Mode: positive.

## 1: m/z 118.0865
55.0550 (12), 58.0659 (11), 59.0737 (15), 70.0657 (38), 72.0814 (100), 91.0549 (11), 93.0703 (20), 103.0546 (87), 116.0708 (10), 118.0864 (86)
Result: Ion formula C5H12NO2+; adduct and structure open. Class: Carboxylic acids and derivatives. Possibly formed in the source. Confidence 1.00. Retention 0.5 min.
Assigned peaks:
  55.0550: C4H7+
  58.0659: C3H8N+
  70.0657: C4H8N+
  72.0814: C4H10N+
  118.0864: precursor

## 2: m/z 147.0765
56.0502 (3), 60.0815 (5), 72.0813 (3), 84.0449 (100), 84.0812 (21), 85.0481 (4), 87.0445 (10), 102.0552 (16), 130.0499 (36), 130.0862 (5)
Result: Putatively Glutamine (C5H10N2O3, [M+H]+): N=C(O)CCC(N)C(=O)O. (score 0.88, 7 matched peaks). Retention 0.5 min.
Assigned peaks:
  56.0502: C3H6N+
  84.0449: C4H6NO+
  102.0552: C4H8NO2+
  130.0499: C5H8NO3+

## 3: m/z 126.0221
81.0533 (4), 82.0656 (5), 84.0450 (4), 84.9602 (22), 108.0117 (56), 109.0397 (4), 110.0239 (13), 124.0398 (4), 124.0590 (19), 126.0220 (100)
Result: [M+H]+ of C2H7NO3S: Taurine, NCCS(=O)(=O)O. Class: Organic sulfonic acids and derivatives. Confidence 0.92. Retention 0.5 min.
Candidates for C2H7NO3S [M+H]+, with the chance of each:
  Taurine, NCCS(=O)(=O)O, p=0.92
  not listed, p=0.08
Assigned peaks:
  108.0117: C2H6NO2S+
  126.0220: precursor

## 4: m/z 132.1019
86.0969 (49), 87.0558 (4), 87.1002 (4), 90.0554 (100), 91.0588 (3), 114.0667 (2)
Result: Ion C6H14NO2+, likely [M+H]+ of C6H13NO2; structure open. Class: Carboxylic acids and derivatives. Confidence 0.98. Retention 0.5 min.
Candidates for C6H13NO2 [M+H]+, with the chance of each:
  2-(propan-2-ylamino)propanoic acid, CC(C)NC(C)C(=O)O, p=0.06
  Leucine, CC(C)CC(N)C(=O)O, p=0.05
  not listed, p=0.89
Assigned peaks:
  86.0969: C5H12N+
  90.0554: C3H8NO2+

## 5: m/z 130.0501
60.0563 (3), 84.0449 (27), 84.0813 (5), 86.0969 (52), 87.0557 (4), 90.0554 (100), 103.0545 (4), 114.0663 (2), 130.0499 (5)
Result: Ion formula C5H8NO3+; adduct and structure open. Class: Carboxylic acids and derivatives. Confidence 0.99. Retention 0.5 min.
Candidates, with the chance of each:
  Pyroglutamic acid, O=C1CCC(C(=O)O)N1 as [M+H]+, p=0.30
  glutamic acid, NC(CCC(=O)O)C(=O)O as [M+H-H2O]+, p=0.04
  not listed, p=0.66
Assigned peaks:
  84.0449: C4H6NO+
  130.0499: precursor

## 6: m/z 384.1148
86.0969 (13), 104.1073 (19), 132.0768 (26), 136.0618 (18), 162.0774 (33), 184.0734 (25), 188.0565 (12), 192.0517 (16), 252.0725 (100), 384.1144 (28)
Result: Formula C14H17N5O8, ion [M+H]+. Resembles S-N6-succinyladenosine (O=C(O)CC(Nc1ncnc2c1ncn2C1OC(CO)C(O)C1O)C(=O)O) but not peak for peak; possibly an isomer. Belongs to Purine nucleosides. Retention 0.5 min.

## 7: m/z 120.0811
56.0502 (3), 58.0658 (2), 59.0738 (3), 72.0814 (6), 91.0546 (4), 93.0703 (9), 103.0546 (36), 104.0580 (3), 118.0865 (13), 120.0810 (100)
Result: Ion formula C8H10N+; adduct and structure open. Confidence 0.96. Retention 0.6 min.
Assigned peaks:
  56.0502: C3H6N+
  91.0546: C7H7+
  93.0703: C7H9+
  103.0546: C8H7+
  120.0810: precursor

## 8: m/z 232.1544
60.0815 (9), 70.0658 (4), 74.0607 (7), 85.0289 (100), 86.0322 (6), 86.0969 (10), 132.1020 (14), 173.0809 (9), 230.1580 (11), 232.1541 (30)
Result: CAR 4:0, C11H21NO4, [M+H]+; acylcarnitine by its class-specific fragments. Retention 0.6 min.
Assigned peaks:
  60.0815: C3H10N+
  70.0658: C4H8N+
  74.0607: C3H8NO+
  85.0289: C4H5O2+
  86.0969: C5H12N+
  132.1020: C6H14NO2+
  173.0809: C8H13O4+
  232.1541: precursor

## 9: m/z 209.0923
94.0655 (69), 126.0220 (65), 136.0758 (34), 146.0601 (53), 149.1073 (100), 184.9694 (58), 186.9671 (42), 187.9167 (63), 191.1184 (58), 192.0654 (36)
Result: [M+H]+ of C10H12N2O3: Kynurenine, Nc1ccccc1C(=O)CC(N)C(=O)O. Confidence 0.93. Retention 0.6 min.
Candidates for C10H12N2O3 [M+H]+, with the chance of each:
  Kynurenine, Nc1ccccc1C(=O)CC(N)C(=O)O, p=0.93
  not listed, p=0.07
Assigned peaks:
  94.0655: C6H8N+ (*c1ccccc1N)
  136.0758: C8H10NO+ (*CC(=O)c1ccccc1N)
  146.0601: C9H8NO+
  192.0654: C10H10NO3+

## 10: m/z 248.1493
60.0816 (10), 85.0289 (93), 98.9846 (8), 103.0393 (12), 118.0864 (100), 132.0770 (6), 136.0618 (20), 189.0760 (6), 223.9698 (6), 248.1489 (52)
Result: Lipid: CAR 4:0;O (C11H21NO5, [M+H]+). Only the carbons, unsaturation and extra oxygens of the chain are known. Retention 0.6 min.
Assigned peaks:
  60.0816: C3H10N+
  85.0289: C4H5O2+
  103.0393: C4H7O3+
  118.0864: C5H12NO2+
  136.0618: C4H10NO4+
  189.0760: C8H13O5+
  248.1489: precursor

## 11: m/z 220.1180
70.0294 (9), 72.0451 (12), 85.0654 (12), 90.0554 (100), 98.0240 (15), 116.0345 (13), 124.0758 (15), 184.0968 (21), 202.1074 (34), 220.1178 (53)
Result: [M+H]+ of pantothenic acid (C9H17NO5); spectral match. CC(C)(CO)C(O)C(=O)NCCC(=O)O. Compound class: Organic oxygen compounds > Organooxygen compounds. Retention 0.6 min.
Assigned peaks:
  70.0294: C3H4NO+
  72.0451: C3H6NO+
  85.0654: C5H9O+
  90.0554: C3H8NO2+
  98.0240: C4H4NO2+
  116.0345: C4H6NO3+ (*C(=O)NCCC(=O)O)
  124.0758: C7H10NO+
  184.0968: C9H14NO3+
  202.1074: C9H16NO4+
  220.1178: precursor

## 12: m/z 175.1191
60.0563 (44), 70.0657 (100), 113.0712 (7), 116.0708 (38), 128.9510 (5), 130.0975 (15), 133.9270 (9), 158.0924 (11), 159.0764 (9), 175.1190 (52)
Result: C6H14N4O2, [M+H]+: Arginine or an isomer (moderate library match). N=C(N)NCCCC(N)C(=O)O. (Carboxylic acids and derivatives). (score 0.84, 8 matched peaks). Retention 0.6 min.
Assigned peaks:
  70.0657: C4H8N+
  116.0708: C5H10NO2+
  130.0975: C5H12N3O+
  158.0924: C6H12N3O2+
  175.1190: precursor

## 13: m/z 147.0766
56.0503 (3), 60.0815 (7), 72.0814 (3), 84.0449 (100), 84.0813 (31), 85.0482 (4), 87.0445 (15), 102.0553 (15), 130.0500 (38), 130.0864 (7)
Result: C5H10N2O3, seen as [M+H]+. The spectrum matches Glutamine, N=C(O)CCC(N)C(=O)O (MSI level 2). A positional isomer or stereoisomer could give the same spectrum. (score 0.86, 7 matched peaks). Retention 0.7 min.
Assigned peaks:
  56.0503: C3H6N+
  84.0449: C4H6NO+
  102.0553: C4H8NO2+
  130.0500: C5H8NO3+

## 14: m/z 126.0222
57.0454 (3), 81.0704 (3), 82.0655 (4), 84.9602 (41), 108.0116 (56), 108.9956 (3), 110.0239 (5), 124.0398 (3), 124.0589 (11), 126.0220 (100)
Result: [M+H]+ of C2H7NO3S: Taurine, NCCS(=O)(=O)O. Class: Organic sulfonic acids and derivatives. Confidence 0.93. Retention 0.7 min.
Candidates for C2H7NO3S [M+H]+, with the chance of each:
  Taurine, NCCS(=O)(=O)O, p=0.93
  not listed, p=0.07
Assigned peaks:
  108.0116: C2H6NO2S+
  108.9956: C2H5O3S+
  126.0220: precursor

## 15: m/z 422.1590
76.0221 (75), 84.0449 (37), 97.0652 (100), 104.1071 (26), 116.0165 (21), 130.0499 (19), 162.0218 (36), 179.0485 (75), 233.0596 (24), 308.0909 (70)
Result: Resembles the [M+H]+ spectrum of 4-hydroxynonenal glutathione (CCCCCC(O)C(CC=O)SCC(NC(=O)CCC(N)C(=O)O)C(=O)NCC(=O)O, m/z 464.2061); the precursor differs by -C3H6. (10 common, 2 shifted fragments) Formula C16H27N3O8S, [M+H]+. The link is tentative. Retention 0.7 min.
Assigned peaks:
  76.0221: C2H6NS+
  84.0449: C4H6NO+
  97.0652: C6H9O+
  116.0165: C4H6NOS+
  130.0499: C5H8NO3+
  179.0485: C5H11N2O3S+
  233.0596: C8H13N2O4S+
  308.0909: C10H18N3O6S+

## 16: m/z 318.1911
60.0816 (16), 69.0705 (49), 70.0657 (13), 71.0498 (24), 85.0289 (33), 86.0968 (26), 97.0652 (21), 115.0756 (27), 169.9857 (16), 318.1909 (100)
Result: acylcarnitine; CAR 8:1;O2; C15H27NO6; [M+H]+. Retention 0.7 min.
Assigned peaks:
  60.0816: C3H10N+
  69.0705: C5H9+
  70.0657: C4H8N+
  71.0498: C4H7O+
  85.0289: C4H5O2+
  86.0968: C5H12N+
  97.0652: C6H9O+
  115.0756: C6H11O2+
  318.1909: precursor

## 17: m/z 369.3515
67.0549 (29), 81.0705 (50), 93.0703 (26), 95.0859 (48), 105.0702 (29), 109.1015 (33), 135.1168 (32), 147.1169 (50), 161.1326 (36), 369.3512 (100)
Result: The ion is best explained as C27H45+. Retention 0.7 min.
Assigned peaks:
  67.0549: C5H7+
  81.0705: C6H9+
  93.0703: C7H9+
  95.0859: C7H11+
  105.0702: C8H9+
  109.1015: C8H13+
  135.1168: C10H15+
  147.1169: C11H15+
  161.1326: C12H17+
  369.3512: precursor

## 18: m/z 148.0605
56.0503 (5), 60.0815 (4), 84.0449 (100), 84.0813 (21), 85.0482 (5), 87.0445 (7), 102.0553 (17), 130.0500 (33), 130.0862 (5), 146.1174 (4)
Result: Neutral formula C5H9NO4 ([M+H]+); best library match glutamic acid, SMILES NC(CCC(=O)O)C(=O)O. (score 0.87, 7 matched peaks). Retention 0.7 min.
Assigned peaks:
  56.0503: C3H6N+
  84.0449: C4H6NO+
  102.0553: C4H8NO2+
  130.0500: C5H8NO3+

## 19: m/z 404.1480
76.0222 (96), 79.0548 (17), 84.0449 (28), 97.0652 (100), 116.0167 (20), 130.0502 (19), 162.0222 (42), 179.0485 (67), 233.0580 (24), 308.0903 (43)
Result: Ion C16H26N3O7S+, likely [M+H]+ of C16H25N3O7S; structure open. Class: Carboxylic acids and derivatives. Confidence 0.94. Retention 0.8 min.
Assigned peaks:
  76.0222: C2H6NS+
  79.0548: C6H7+
  84.0449: C4H6NO+
  97.0652: C6H9O+
  116.0167: C4H6NOS+
  130.0502: C5H8NO3+
  162.0222: C5H8NO3S+
  179.0485: C5H11N2O3S+

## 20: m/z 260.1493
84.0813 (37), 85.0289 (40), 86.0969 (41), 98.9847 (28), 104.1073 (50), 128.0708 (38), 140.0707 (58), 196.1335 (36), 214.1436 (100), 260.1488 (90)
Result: acylcarnitine; CAR 5:1;O; C12H21NO5; [M+H]+. Retention 0.8 min.
Assigned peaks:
  84.0813: C5H10N+
  85.0289: C4H5O2+
  86.0969: C5H12N+
  104.1073: C5H14NO+
  128.0708: C6H10NO2+
  140.0707: C7H10NO2+
  196.1335: C11H18NO2+
  214.1436: C11H20NO3+
  260.1488: precursor

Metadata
Organism: Mus musculus
MS platform: Q Exactive
Extract: aqueous only, no organic extraction
Method: C8 column, positive mode, Q Exactive
Latitude and longitude as deposited: 35.19 N, 97.44 W
Material: heart slices
Title: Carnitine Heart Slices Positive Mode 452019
